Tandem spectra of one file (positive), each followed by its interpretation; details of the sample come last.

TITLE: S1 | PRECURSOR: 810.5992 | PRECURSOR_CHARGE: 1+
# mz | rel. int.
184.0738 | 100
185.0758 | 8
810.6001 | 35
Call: Level 3: PC 38:4 | C46H84NO8P | [M+H]+. Eluted at 9.4 min.

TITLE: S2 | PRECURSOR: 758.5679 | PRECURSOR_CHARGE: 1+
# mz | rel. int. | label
125.0014 | 5 | 
184.0743 | 100 | C12H10NO+
185.0753 | 5 | 
186.0765 | 4 | 
758.5717 | 36 | C42H81NO8P+ (precursor)
Call: [M+H]+ of PC 34:2, C42H80NO8P (rule-based lipid annotation). Eluted at 6.9 min.

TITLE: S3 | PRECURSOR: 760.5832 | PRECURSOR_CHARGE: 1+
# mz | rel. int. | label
124.9991 | 6 | C2H6O4P+
184.0736 | 100 | C5H15NO4P+
185.0761 | 9 | 
758.5652 | 26 | 
760.5835 | 26 | C42H83NO8P+ (precursor)
Call: [M+H]+ of PC 34:1, C42H82NO8P (rule-based lipid annotation). Eluted at 9.7 min.

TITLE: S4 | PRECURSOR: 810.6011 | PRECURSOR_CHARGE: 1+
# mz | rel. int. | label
184.0735 | 100 | C5H15NO4P+
185.0769 | 6 | 
810.6021 | 39 | C46H85NO8P+ (precursor)
Call: Likely formula C46H84NO8P ([M+H]+, ion C46H85NO8P+). Class: Glycerophospholipids. Estimated probability 1.00. Eluted at 9.8 min.

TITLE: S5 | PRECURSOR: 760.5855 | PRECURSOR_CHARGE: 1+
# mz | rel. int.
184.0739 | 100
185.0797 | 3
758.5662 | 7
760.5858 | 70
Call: [M+H]+ of PC 34:1, C42H82NO8P (rule-based lipid annotation). Eluted at 10.8 min.

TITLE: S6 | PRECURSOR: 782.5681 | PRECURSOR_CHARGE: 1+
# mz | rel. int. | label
86.0957 | 9 | C5H12N+
139.1511 | 5 | 
146.9797 | 35 | 
184.0741 | 100 | C12H10NO+
215.0838 | 4 | 
227.2013 | 7 | C14H27O2+
272.1236 | 4 | 
290.1346 | 4 | 
292.0392 | 3 | 
295.2572 | 4 | 
341.2977 | 4 | 
349.1787 | 3 | 
356.9586 | 5 | 
365.1541 | 4 | 
430.9149 | 4 | 
467.2533 | 4 | 
506.3496 | 4 | 
526.3267 | 3 | 
577.5230 | 4 | 
584.6561 | 3 | 
595.3994 | 4 | 
599.4924 | 6 | 
600.5052 | 3 | 
647.5691 | 3 | 
658.2532 | 3 | 
665.5974 | 4 | 
717.9019 | 3 | 
723.4196 | 3 | 
723.4818 | 10 | 
725.5314 | 3 | 
733.4936 | 4 | 
764.2506 | 5 | 
779.5254 | 4 | 
780.5519 | 16 | 
781.0151 | 4 | 
782.5694 | 69 | C42H82NNaO8P+ (precursor)
Call: Composition C42H82NNaO8P+; not identified further. Class: Glycerophospholipids. Another ion of the same compound would help confirm this. Estimated probability 0.95. Eluted at 10.1 min.

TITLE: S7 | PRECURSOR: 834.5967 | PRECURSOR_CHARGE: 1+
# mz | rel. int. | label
125.0043 | 9 | 
184.0737 | 100 | 
185.0727 | 6 | 
227.2063 | 4 | 
237.9737 | 5 | C5H5NO8P+
474.8478 | 3 | 
523.0383 | 4 | 
585.5994 | 3 | 
677.9958 | 4 | 
779.0737 | 3 | 
829.4951 | 3 | 
832.0065 | 3 | 
832.5157 | 3 | 
834.6070 | 32 | C48H85NO8P+ (precursor)
Call: Fragments are those of a phosphatidylcholine. Mass fits PC 40:6, C48H84NO8P, as [M+H]+. Eluted at 6.9 min.

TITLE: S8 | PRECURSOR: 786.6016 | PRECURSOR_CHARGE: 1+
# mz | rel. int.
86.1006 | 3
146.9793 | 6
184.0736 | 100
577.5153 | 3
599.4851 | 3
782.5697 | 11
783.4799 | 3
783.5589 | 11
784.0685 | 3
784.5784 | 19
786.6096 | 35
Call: Composition C44H85NO8P+; not identified further. Class: Glycerophospholipids. Estimated probability 0.98. Eluted at 10.7 min.

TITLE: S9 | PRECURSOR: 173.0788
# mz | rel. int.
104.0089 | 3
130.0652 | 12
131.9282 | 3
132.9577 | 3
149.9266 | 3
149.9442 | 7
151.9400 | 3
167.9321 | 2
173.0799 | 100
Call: Not annotated. Eluted at 7.4 min.

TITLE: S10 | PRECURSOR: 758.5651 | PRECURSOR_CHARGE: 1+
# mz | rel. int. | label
86.0986 | 6 | 
125.0003 | 5 | C2H6O4P+
134.0286 | 3 | 
184.0227 | 4 | 
184.0730 | 100 | C5H15NO4P+
185.0776 | 12 | 
321.1945 | 4 | 
334.2769 | 4 | 
372.9074 | 3 | 
461.4338 | 4 | 
484.7244 | 4 | 
487.7912 | 3 | 
503.8849 | 3 | 
506.7505 | 4 | 
514.8583 | 3 | 
540.1543 | 4 | 
597.4733 | 4 | 
650.0647 | 3 | 
657.2513 | 4 | 
662.8110 | 3 | 
668.1348 | 4 | 
756.7669 | 3 | 
758.5643 | 39 | C42H81NO8P+ (precursor)
Call: phosphatidylcholine; PC 34:2; C42H80NO8P; [M+H]+. Sum composition; the individual chains are not resolved. Eluted at 6.3 min.

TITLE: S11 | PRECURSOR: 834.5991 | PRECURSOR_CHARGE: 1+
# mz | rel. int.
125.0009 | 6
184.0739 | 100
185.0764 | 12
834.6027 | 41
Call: Lipid: PC 40:6 (C48H84NO8P, [M+H]+). Eluted at 7.6 min.

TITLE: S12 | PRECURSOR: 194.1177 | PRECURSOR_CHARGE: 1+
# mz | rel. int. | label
89.0623 | 10 | 
135.0442 | 23 | C8H7O2+ loss of C3H9N
137.0336 | 9 | 
194.1169 | 100 | C11H16NO2+ (precursor)
Call: Composition C11H16NO2+; not identified further. Estimated probability 0.92. Eluted at 10.0 min.

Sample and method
Mass spectrometer: maXis
Run type: blank
Study: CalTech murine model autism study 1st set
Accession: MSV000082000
